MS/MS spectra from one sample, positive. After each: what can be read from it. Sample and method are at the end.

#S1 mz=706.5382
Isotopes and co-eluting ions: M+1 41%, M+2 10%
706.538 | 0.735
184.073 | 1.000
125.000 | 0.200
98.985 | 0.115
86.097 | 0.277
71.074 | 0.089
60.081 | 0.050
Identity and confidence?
Level 3: PC 30:0 | C38H76NO8P | [M+H]+. It comes off at 2.5 min.
Fragment ions: 60.081: C3H10N+; 86.097: C5H12N+; 98.985: H4O4P+; 125.000: C2H6O4P+; 184.073: C5H15NO4P+; 706.538: C38H77NO8P+ precursor

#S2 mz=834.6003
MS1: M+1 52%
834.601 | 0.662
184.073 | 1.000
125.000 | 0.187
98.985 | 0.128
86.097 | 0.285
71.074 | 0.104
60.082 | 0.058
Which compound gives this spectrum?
Level 3: PC 40:6 | C48H84NO8P | [M+H]+. It comes off at 2.4 min.
Fragment ions: 60.082: C3H10N+; 86.097: C5H12N+; 98.985: H4O4P+; 125.000: C2H6O4P+; 184.073: C5H15NO4P+; 834.601: C48H85NO8P+ precursor

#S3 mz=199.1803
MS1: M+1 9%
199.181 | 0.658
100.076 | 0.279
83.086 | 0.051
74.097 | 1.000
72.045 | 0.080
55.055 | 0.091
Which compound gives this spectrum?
Likely formula C11H22N2O ([M+H]+, ion C11H23N2O+). It comes off at 2.8 min.
Possible structures for C11H22N2O [M+H]+ (probability): 0.20 3-cyclohexyl-1,1-diethylurea, CCN(CC)C(=O)NC1CCCCC1; 0.80 not listed
Fragment ions: 55.055: C4H7+; 72.045: C3H6NO+; 74.097: C4H12N+; 83.086: C6H11+; 100.076: C5H10NO+; 199.181: C11H23N2O+ precursor

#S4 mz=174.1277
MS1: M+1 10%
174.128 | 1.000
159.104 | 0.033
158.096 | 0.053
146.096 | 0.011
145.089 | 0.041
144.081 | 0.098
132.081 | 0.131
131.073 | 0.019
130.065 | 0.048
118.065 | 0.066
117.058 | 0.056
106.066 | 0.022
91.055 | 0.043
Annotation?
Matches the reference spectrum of 2,2,4-Trimethyl-1,2-dihydroquinoline. Formula C12H15N, ion [M+H]+, structure c1ccc2c(c1)NC(C)(C)C=C2C. Stereochemistry is not determined. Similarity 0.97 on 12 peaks. It comes off at 2.5 min.
Fragment ions: 91.055: C7H7+; 106.066: C7H8N+; 117.058: C8H7N+•; 118.065: C8H8N+; 130.065: C9H8N+; 131.073: C9H9N+•; 132.081: C9H10N+; 144.081: C10H10N+; 145.089: C10H11N+•; 146.096: C10H12N+; 158.096: C11H12N+; 159.104: C11H13N+•; 174.128: C12H16N+ precursor

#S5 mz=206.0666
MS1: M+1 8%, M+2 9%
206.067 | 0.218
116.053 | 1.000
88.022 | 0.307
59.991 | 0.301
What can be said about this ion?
Likely formula C8H15NOS2 ([M+H]+, ion C8H16NOS2+). It comes off at 2.8 min.
Possible structures for C8H15NOS2 [M+H]+ (probability): 0.17 oxiran-2-ylmethyl N,N-diethylcarbamodithioate, CCN(CC)C(=S)SCC1CO1; 0.09 2-oxopropyl N,N-diethylcarbamodithioate, CCN(CC)C(=S)SCC(C)=O; 0.74 not listed
Fragment ions: 59.991: CH2NS+; 88.022: C3H6NS+; 116.053: C5H10NS+; 206.067: C8H16NOS2+ precursor

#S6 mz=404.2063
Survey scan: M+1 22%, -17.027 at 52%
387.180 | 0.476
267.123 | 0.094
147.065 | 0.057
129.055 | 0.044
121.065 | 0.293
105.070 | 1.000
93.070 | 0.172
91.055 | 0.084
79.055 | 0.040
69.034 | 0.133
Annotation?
Likely formula C22H26O6 ([M+NH4]+, ion C22H30NO6+). It comes off at 2.6 min.
Possible structures for C22H26O6 [M+NH4]+ (probability): 0.47 Cc1ccc(C2OC3COC(c4ccc(C)cc4)OC3C(C(O)CO)O2)cc1; 0.06 Cc1cccc(C2OC3COC(c4cccc(C)c4)OC3C(C(O)CO)O2)c1; 0.05 Cc1ccccc1C1OC2COC(c3ccccc3C)OC2C(C(O)CO)O1; 0.04 Cc1ccc(C2OCC(C3OC(c4ccc(C)cc4)OC3C(O)CO)O2)cc1; 0.38 not listed
Fragment ions: 69.034: C4H5O+; 79.055: C6H7+; 91.055: C7H7+; 93.070: C7H9+; 105.070: C8H9+; 121.065: C8H9O+; 129.055: C6H9O3+; 147.065: C6H11O4+; 267.123: C14H19O5+; 387.180: C22H27O6+

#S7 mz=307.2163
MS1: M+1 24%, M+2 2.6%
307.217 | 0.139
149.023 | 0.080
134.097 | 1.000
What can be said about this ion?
The ion is C21H27N2+. It comes off at 2.7 min.
Fragment ions: 134.097: C9H12N+; 307.217: C21H27N2+ precursor

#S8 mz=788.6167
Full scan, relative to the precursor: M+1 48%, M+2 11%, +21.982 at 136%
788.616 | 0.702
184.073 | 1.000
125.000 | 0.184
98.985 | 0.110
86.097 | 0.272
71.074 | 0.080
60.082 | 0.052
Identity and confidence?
Level 3: PC 36:1 | C44H86NO8P | [M+H]+. It comes off at 2.5 min.
Fragment ions: 60.082: C3H10N+; 86.097: C5H12N+; 98.985: H4O4P+; 125.000: C2H6O4P+; 184.073: C5H15NO4P+; 788.616: C44H87NO8P+ precursor

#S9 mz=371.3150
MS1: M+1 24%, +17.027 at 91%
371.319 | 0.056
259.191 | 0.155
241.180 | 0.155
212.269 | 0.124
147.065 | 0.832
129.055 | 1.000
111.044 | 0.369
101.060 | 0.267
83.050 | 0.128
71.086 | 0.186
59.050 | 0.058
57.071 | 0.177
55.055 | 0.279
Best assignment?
C22H42O4, seen as [M+H]+. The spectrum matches Di(2-ethylhexyl) adipate, O=C(CCCCC(=O)OCC(CC)CCCC)OCC(CC)CCCC (MSI level 2). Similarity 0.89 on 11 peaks. It comes off at 2.4 min.
Fragment ions: 55.055: C4H7+; 57.071: C4H9+ (*CCCC); 59.050: C3H7O+; 71.086: C5H11+; 83.050: C5H7O+; 101.060: C5H9O2+; 111.044: C6H7O2+; 129.055: C6H9O3+; 147.065: C6H11O4+; 241.180: C14H25O3+ (*C(=O)CCCCC(=O)OCC(CC)CCCC); 259.191: C14H27O4+ (*OC(=O)CCCCC(=O)OCC(CC)CCCC); 371.319: C22H43O4+ precursor

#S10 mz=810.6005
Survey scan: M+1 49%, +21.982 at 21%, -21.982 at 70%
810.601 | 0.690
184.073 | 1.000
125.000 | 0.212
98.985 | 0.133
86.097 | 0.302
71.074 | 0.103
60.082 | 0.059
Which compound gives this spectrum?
[M+H]+ of PC 38:4, C46H84NO8P (rule-based lipid annotation). It comes off at 2.5 min.
Fragment ions: 60.082: C3H10N+; 86.097: C5H12N+; 98.985: H4O4P+; 125.000: C2H6O4P+; 184.073: C5H15NO4P+; 810.601: C46H85NO8P+ precursor

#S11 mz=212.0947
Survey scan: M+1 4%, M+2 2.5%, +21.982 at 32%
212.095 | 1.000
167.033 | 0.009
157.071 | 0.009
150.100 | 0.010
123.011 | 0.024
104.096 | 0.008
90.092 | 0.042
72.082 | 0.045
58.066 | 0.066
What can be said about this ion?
The ion is C7H18NO4S+. It comes off at 0.3 min.
Possible structures for C7H17NO4S [M+H]+ (probability): 0.30 C[N+](C)(CCO)CCCS(=O)(=O)[O-]; 0.70 not listed
Fragment ions: 58.066: C3H8N+; 72.082: C4H10N+; 90.092: C4H12NO+; 123.011: C3H7O3S+; 212.095: C7H18NO4S+ precursor

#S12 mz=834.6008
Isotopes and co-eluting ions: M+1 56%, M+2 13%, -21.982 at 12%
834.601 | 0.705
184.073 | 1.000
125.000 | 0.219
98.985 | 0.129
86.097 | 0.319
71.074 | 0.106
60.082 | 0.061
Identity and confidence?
Level 3: PC 40:6 | C48H84NO8P | [M+H]+. Only the total of carbons and double bonds is known. It comes off at 2.8 min.
Fragment ions: 60.082: C3H10N+; 86.097: C5H12N+; 98.985: H4O4P+; 125.000: C2H6O4P+; 184.073: C5H15NO4P+; 834.601: C48H85NO8P+ precursor

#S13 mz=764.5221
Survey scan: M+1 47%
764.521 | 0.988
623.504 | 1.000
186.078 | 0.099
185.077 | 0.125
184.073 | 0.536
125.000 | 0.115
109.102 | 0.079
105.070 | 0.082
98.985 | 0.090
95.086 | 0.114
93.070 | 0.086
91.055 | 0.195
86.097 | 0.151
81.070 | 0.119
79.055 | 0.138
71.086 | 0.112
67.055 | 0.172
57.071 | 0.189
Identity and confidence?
The ion is C43H75NO8P+. Class: Glycerophospholipids. It comes off at 2.4 min.
Fragment ions: 57.071: C4H9+; 67.055: C5H7+; 71.086: C5H11+; 79.055: C6H7+; 81.070: C6H9+; 86.097: C5H12N+; 91.055: C7H7+; 93.070: C7H9+; 95.086: C7H11+; 98.985: H4O4P+; 105.070: C8H9+; 109.102: C8H13+; 125.000: C2H6O4P+; 184.073: C5H15NO4P+; 623.504: C41H67O4+; 764.521: C43H75NO8P+ precursor

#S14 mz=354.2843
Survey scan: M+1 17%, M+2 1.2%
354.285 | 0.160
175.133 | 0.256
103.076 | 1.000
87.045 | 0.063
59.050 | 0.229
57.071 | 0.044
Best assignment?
Likely formula C17H36O6 ([M+NH4]+, ion C17H40NO6+). Class: Organooxygen compounds. It comes off at 0.2 min.
Possible structures for C17H36O6 [M+NH4]+ (probability): 0.42 CCCCOCCOCCOCOCCOCCOCCCC; 0.58 not listed
Fragment ions: 57.071: C4H9+; 59.050: C3H7O+; 87.045: C4H7O2+; 103.076: C5H11O2+; 175.133: C9H19O3+; 354.285: C17H40NO6+ precursor

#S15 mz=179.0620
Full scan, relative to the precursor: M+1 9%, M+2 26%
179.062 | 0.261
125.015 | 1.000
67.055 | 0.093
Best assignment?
The ion is C11H12Cl+. May be an in-source fragment. It comes off at 2.9 min.
Fragment ions: 67.055: C5H7+; 125.015: C7H6Cl+; 179.062: C11H12Cl+ precursor

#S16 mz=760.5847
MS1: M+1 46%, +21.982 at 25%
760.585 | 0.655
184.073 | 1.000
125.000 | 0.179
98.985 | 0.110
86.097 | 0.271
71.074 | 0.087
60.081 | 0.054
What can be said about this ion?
PC 34:1, C42H82NO8P, [M+H]+; phosphatidylcholine by its class-specific fragments. Only the total of carbons and double bonds is known. It comes off at 2.4 min.
Fragment ions: 60.081: C3H10N+; 86.097: C5H12N+; 98.985: H4O4P+; 125.000: C2H6O4P+; 184.073: C5H15NO4P+; 760.585: C42H83NO8P+ precursor

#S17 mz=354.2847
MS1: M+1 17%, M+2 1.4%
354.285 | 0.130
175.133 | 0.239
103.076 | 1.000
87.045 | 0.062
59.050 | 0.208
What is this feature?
Likely formula C17H36O6 ([M+NH4]+, ion C17H40NO6+). It comes off at 1.5 min.
Possible structures for C17H36O6 [M+NH4]+ (probability): 0.42 CCCCOCCOCCOCOCCOCCOCCCC; 0.58 not listed
Fragment ions: 59.050: C3H7O+; 87.045: C4H7O2+; 103.076: C5H11O2+; 175.133: C9H19O3+; 354.285: C17H40NO6+ precursor

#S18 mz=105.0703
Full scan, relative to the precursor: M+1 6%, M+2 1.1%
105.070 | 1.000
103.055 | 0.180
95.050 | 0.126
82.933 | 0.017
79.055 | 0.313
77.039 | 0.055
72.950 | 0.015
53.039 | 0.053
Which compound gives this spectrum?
The ion is C8H9+. It comes off at 2.7 min.
Fragment ions: 53.039: C4H5+; 77.039: C6H5+; 79.055: C6H7+; 105.070: C8H9+ precursor

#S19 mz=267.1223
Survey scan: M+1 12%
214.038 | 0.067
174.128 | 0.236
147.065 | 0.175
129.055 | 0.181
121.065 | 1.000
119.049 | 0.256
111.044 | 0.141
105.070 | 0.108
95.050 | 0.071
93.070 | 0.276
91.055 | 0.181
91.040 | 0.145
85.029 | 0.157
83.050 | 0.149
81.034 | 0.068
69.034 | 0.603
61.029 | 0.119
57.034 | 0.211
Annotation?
The ion is C14H19O5+. It comes off at 2.7 min.
Possible structures for C14H20O6 [M+H-H2O]+ (probability): 0.06 Cc1ccc(C2OC(CO)C(O)C(C(O)CO)O2)cc1; 0.06 Cc1ccc(C2OCC(O)C(C(O)C(O)CO)O2)cc1; 0.88 not listed
Fragment ions: 57.034: C3H5O+; 61.029: C2H5O2+; 69.034: C4H5O+; 81.034: C5H5O+; 83.050: C5H7O+; 85.029: C4H5O2+; 91.040: C3H7O3+; 91.055: C7H7+; 93.070: C7H9+; 95.050: C6H7O+; 105.070: C8H9+; 111.044: C6H7O2+; 119.049: C8H7O+; 121.065: C8H9O+; 129.055: C6H9O3+; 147.065: C6H11O4+

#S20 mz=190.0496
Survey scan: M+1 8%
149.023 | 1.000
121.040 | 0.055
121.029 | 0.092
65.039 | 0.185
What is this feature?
The ion is C10H8NO3+. It comes off at 2.7 min.
Fragment ions: 65.039: C5H5+; 121.029: C7H5O2+; 149.023: C8H5O3+

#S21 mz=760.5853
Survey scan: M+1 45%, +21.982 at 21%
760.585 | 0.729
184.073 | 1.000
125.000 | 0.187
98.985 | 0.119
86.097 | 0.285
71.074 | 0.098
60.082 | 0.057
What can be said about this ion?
[M+H]+ of PC 34:1, C42H82NO8P (rule-based lipid annotation). It comes off at 2.8 min.
Fragment ions: 60.082: C3H10N+; 86.097: C5H12N+; 98.985: H4O4P+; 125.000: C2H6O4P+; 184.073: C5H15NO4P+; 760.585: C42H83NO8P+ precursor

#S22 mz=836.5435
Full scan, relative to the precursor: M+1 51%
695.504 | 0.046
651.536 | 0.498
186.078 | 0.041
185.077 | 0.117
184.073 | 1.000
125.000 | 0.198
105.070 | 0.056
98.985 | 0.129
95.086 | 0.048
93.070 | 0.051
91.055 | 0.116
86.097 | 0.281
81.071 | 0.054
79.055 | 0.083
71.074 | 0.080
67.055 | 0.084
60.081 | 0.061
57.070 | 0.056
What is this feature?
phosphatidylserine; PS 40:6; C46H78NO10P; [M+H]+. It comes off at 2.4 min.
Fragment ions: 57.070: C4H9+; 67.055: C5H7+; 79.055: C6H7+; 81.071: C6H9+; 91.055: C7H7+; 93.070: C7H9+; 95.086: C7H11+; 98.985: H4O4P+; 105.070: C8H9+; 651.536: C43H71O4+

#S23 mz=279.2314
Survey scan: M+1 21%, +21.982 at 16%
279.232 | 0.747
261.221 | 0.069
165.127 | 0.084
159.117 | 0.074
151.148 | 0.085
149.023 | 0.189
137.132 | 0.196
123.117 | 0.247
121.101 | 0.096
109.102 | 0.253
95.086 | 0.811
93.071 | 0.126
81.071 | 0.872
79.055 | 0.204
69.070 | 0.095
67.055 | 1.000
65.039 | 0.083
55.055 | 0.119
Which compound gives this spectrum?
The ion is C18H31O2+. Class: Fatty Acyls. It comes off at 2.7 min.
Fragment ions: 55.055: C4H7+; 65.039: C5H5+; 67.055: C5H7+; 69.070: C5H9+; 79.055: C6H7+; 81.071: C6H9+; 93.071: C7H9+; 95.086: C7H11+; 109.102: C8H13+; 121.101: C9H13+; 123.117: C9H15+; 137.132: C10H17+; 151.148: C11H19+; 165.127: C11H17O+; 261.221: C18H29O+; 279.232: C18H31O2+ precursor

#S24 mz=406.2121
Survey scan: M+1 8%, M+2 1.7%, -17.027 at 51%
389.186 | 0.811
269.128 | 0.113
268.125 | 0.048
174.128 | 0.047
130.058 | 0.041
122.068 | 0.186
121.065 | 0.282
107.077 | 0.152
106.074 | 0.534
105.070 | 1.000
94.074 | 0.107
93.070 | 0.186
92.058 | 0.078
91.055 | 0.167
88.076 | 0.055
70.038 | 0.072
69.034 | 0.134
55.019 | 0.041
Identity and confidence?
C24H28N3O3+ fits the precursor and fragments; [M+H]+ of C24H27N3O3. Structure not assigned. It comes off at 2.7 min.
Fragment ions: 55.019: C3H3O+; 69.034: C4H5O+; 88.076: C4H10NO+; 91.055: C7H7+; 93.070: C7H9+; 105.070: C8H9+; 121.065: C8H9O+; 174.128: C12H16N+; 269.128: C16H17N2O2+; 389.186: C24H25N2O3+

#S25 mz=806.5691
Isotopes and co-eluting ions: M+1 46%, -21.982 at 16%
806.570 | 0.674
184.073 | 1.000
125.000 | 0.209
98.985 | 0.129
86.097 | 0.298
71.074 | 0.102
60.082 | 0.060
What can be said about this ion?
PC 38:6, C46H80NO8P, [M+H]+; phosphatidylcholine by its class-specific fragments. It comes off at 2.4 min.
Fragment ions: 60.082: C3H10N+; 86.097: C5H12N+; 98.985: H4O4P+; 125.000: C2H6O4P+; 184.073: C5H15NO4P+; 806.570: C46H81NO8P+ precursor

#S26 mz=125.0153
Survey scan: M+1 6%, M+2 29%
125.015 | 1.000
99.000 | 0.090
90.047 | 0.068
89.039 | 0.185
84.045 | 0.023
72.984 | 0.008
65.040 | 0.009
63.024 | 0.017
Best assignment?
The ion is C7H6Cl+. It comes off at 2.9 min.
Fragment ions: 63.024: C5H3+; 65.040: C5H5+; 72.984: C3H2Cl+; 89.039: C7H5+; 90.047: C7H6+•; 99.000: C5H4Cl+; 125.015: C7H6Cl+ precursor

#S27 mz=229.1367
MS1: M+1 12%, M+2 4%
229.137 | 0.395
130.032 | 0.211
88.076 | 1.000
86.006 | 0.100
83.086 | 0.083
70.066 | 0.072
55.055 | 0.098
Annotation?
The ion is C11H21N2OS+. It comes off at 2.9 min.
Fragment ions: 55.055: C4H7+; 70.066: C4H8N+; 83.086: C6H11+; 86.006: C3H4NS+; 88.076: C4H10NO+; 130.032: C5H8NOS+; 229.137: C11H21N2OS+ precursor

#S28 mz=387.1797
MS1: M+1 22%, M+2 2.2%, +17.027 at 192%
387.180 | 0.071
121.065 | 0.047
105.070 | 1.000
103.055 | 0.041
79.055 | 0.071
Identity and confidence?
The ion is C22H27O6+. It comes off at 2.6 min.
Fragment ions: 79.055: C6H7+; 103.055: C8H7+; 105.070: C8H9+; 121.065: C8H9O+; 387.180: C22H27O6+ precursor

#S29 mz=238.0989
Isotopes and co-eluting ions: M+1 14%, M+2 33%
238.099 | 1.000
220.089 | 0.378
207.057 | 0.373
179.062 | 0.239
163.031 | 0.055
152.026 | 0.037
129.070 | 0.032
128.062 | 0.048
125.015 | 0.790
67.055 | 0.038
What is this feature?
[M+H]+ of Ketamine (C13H16ClNO); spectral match. CNC1(c2ccccc2Cl)CCCCC1=O. It comes off at 2.9 min.
Fragment ions: 67.055: C5H7+; 125.015: C7H6Cl+ chlorobenzyl; 129.070: C10H9+; 152.026: C8H7ClN+; 163.031: C10H8Cl+; 179.062: C11H12Cl+; 207.057: C12H12ClO+; 220.089: C13H15ClN+; 238.099: C13H17ClNO+ precursor

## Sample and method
Sample origin: Mus musculus
Instrument: Thermo Q Exactive HF hybrid Orbitrap
Run details: treatment: vehicle (PBS); health: normal control; strain: C57BL/6J; extract: 80% methanol; method: HILIC; SeQuant ZIC-pHILIC (150 x 2.1mm, 5um); material: Retina; time: postnatal day 10
Dataset: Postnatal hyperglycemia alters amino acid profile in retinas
